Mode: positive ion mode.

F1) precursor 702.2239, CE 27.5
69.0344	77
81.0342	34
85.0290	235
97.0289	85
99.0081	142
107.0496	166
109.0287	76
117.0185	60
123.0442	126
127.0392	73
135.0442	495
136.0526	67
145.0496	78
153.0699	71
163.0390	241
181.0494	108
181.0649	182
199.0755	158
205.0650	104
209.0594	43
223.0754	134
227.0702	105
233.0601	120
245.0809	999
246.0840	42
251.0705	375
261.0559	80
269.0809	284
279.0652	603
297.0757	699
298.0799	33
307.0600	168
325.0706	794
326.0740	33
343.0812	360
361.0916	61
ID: Likely formula C30H36O18 ([M+NH4]+, ion C30H40NO18+). Estimated probability 0.98.
Peaks:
- 69.0344: C4H5O+
- 85.0290: C4H5O2+
- 97.0289: C5H5O2+
- 99.0081: C4H3O3+
- 107.0496: C7H7O+
- 109.0287: C6H5O2+
- 117.0185: C4H5O4+
- 123.0442: C7H7O2+
- 127.0392: C6H7O3+
- 135.0442: C8H7O2+
- 145.0496: C6H9O4+
- 153.0699: C12H9+
- 163.0390: C9H7O3+
- 181.0494: C9H9O4+
- 181.0649: C13H9O+
- 199.0755: C13H11O2+
- 205.0650: C15H9O+
- 209.0594: C14H9O2+
- 223.0754: C15H11O2+
- 227.0702: C14H11O3+
- 233.0601: C16H9O2+
- 245.0809: C14H13O4+
- 251.0705: C16H11O3+
- 261.0559: C17H9O3+
- 269.0809: C16H13O4+
- 279.0652: C17H11O4+
- 297.0757: C17H13O5+
- 307.0600: C18H11O5+
- 325.0706: C18H13O6+
- 343.0812: C18H15O7+
- 361.0916: C18H17O8+

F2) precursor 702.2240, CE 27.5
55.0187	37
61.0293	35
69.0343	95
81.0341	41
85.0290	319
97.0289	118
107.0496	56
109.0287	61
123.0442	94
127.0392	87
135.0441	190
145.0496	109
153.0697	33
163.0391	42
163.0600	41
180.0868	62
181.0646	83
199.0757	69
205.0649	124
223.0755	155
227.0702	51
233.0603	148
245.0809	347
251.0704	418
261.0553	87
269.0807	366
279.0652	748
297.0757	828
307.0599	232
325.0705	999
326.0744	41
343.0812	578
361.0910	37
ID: Likely formula C30H36O18 ([M+NH4]+, ion C30H40NO18+). Estimated probability 0.98.
Peaks:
- 69.0343: C4H5O+
- 81.0341: C5H5O+
- 85.0290: C4H5O2+
- 97.0289: C5H5O2+
- 107.0496: C7H7O+
- 109.0287: C6H5O2+
- 123.0442: C7H7O2+
- 127.0392: C6H7O3+
- 135.0441: C8H7O2+
- 145.0496: C6H9O4+
- 163.0391: C9H7O3+
- 163.0600: C6H11O5+
- 180.0868: C6H14NO5+
- 181.0646: C13H9O+
- 199.0757: C13H11O2+
- 205.0649: C15H9O+
- 223.0755: C15H11O2+
- 227.0702: C14H11O3+
- 233.0603: C16H9O2+
- 245.0809: C14H13O4+
- 251.0704: C16H11O3+
- 261.0553: C17H9O3+
- 269.0807: C16H13O4+
- 279.0652: C17H11O4+
- 297.0757: C17H13O5+
- 307.0599: C18H11O5+
- 325.0705: C18H13O6+
- 343.0812: C18H15O7+

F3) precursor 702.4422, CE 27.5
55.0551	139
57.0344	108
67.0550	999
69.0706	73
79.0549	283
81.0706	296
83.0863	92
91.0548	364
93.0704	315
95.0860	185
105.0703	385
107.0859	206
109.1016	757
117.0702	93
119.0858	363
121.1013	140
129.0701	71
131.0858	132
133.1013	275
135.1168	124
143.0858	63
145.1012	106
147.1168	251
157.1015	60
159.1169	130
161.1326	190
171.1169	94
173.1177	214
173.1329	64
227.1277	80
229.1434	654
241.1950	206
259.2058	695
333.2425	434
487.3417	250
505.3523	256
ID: Likely formula C36H60O12 ([M+NH4]+, ion C36H64NO12+). Estimated probability 0.94.
Peaks:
- 55.0551: C4H7+
- 57.0344: C3H5O+
- 67.0550: C5H7+
- 69.0706: C5H9+
- 79.0549: C6H7+
- 81.0706: C6H9+
- 83.0863: C6H11+
- 91.0548: C7H7+
- 93.0704: C7H9+
- 95.0860: C7H11+
- 105.0703: C8H9+
- 107.0859: C8H11+
- 109.1016: C8H13+
- 117.0702: C9H9+
- 119.0858: C9H11+
- 121.1013: C9H13+
- 129.0701: C10H9+
- 131.0858: C10H11+
- 133.1013: C10H13+
- 135.1168: C10H15+
- 143.0858: C11H11+
- 145.1012: C11H13+
- 147.1168: C11H15+
- 157.1015: C12H13+
- 159.1169: C12H15+
- 161.1326: C12H17+
- 171.1169: C13H15+
- 173.1177: C9H17O3+
- 173.1329: C13H17+
- 227.1277: C12H19O4+
- 229.1434: C12H21O4+
- 241.1950: C18H25+
- 259.2058: C18H27O+
- 333.2425: C21H33O3+
- 505.3523: C30H49O6+ (loss of C6H15NO6)

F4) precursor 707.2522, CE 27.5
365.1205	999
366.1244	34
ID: The ion is C32H44NaO16+. Estimated probability 0.93.
Peaks:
- 365.1205: C16H22NaO8+

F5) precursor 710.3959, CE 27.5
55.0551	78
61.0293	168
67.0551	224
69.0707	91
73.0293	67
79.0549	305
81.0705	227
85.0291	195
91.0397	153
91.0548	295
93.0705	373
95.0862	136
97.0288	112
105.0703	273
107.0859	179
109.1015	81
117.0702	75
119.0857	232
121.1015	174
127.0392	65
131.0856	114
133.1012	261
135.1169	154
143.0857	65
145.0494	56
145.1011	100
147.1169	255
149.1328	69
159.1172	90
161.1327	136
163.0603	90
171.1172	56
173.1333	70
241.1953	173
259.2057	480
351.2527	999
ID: Likely formula C33H56O15 ([M+NH4]+, ion C33H60NO15+). Estimated probability 0.91.
Peaks:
- 55.0551: C4H7+
- 61.0293: C2H5O2+
- 67.0551: C5H7+
- 69.0707: C5H9+
- 73.0293: C3H5O2+
- 79.0549: C6H7+
- 81.0705: C6H9+
- 85.0291: C4H5O2+
- 91.0397: C3H7O3+
- 91.0548: C7H7+
- 93.0705: C7H9+
- 95.0862: C7H11+
- 97.0288: C5H5O2+
- 105.0703: C8H9+
- 107.0859: C8H11+
- 109.1015: C8H13+
- 117.0702: C9H9+
- 119.0857: C9H11+
- 121.1015: C9H13+
- 127.0392: C6H7O3+
- 131.0856: C10H11+
- 133.1012: C10H13+
- 135.1169: C10H15+
- 143.0857: C11H11+
- 145.0494: C6H9O4+
- 145.1011: C11H13+
- 147.1169: C11H15+
- 149.1328: C11H17+
- 159.1172: C12H15+
- 161.1327: C12H17+
- 163.0603: C6H11O5+
- 171.1172: C13H15+
- 173.1333: C13H17+
- 241.1953: C18H25+
- 259.2057: C18H27O+
- 351.2527: C21H35O4+

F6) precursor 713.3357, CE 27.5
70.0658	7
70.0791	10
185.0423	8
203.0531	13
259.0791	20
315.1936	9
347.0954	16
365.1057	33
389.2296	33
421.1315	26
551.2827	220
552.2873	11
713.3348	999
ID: Likely formula C33H54O15 ([M+Na]+, ion C33H54NaO15+). Estimated probability 0.98.
Peaks:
- 203.0531: C6H12NaO6+
- 259.0791: C9H16NaO7+
- 315.1936: C18H28NaO3+
- 347.0954: C12H20NaO10+
- 365.1057: C12H22NaO11+
- 389.2296: C21H34NaO5+
- 421.1315: C15H26NaO12+
- 551.2827: C27H44NaO10+ (loss of C6H10O5)
- 713.3348: C33H54NaO15+ (precursor)

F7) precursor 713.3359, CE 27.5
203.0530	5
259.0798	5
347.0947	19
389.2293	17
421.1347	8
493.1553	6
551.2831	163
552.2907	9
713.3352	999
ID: Likely formula C33H54O15 ([M+Na]+, ion C33H54NaO15+). Estimated probability 0.99.
Peaks:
- 347.0947: C12H20NaO10+
- 389.2293: C21H34NaO5+
- 421.1347: C17H25O12+
- 551.2831: C27H44NaO10+ (loss of C6H10O5)
- 713.3352: C33H54NaO15+ (precursor)

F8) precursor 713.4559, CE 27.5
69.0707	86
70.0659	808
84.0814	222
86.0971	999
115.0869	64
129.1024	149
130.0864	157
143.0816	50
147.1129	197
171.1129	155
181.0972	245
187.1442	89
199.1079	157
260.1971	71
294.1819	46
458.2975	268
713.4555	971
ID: Likely formula C33H60N8O9 ([M+H]+, ion C33H61N8O9+). Likely class: Polypeptides. Estimated probability 0.98.
Peaks:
- 69.0707: C5H9+
- 70.0659: C4H8N+
- 84.0814: C5H10N+
- 86.0971: C5H12N+
- 115.0869: C5H11N2O+
- 129.1024: C6H13N2O+
- 130.0864: C6H12NO2+
- 143.0816: C6H11N2O2+
- 147.1129: C6H15N2O2+
- 171.1129: C8H15N2O2+
- 181.0972: C9H13N2O2+
- 187.1442: C9H19N2O2+
- 199.1079: C9H15N2O3+
- 260.1971: C12H26N3O3+
- 294.1819: C15H24N3O3+
- 458.2975: C21H40N5O6+
- 713.4555: C33H61N8O9+ (precursor)

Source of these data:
Study organism: Pinellia ternata
Instrument: Q Exactive
Title: Reference metabolome of Pinellia ternata, several tissues, redundant spectra removed
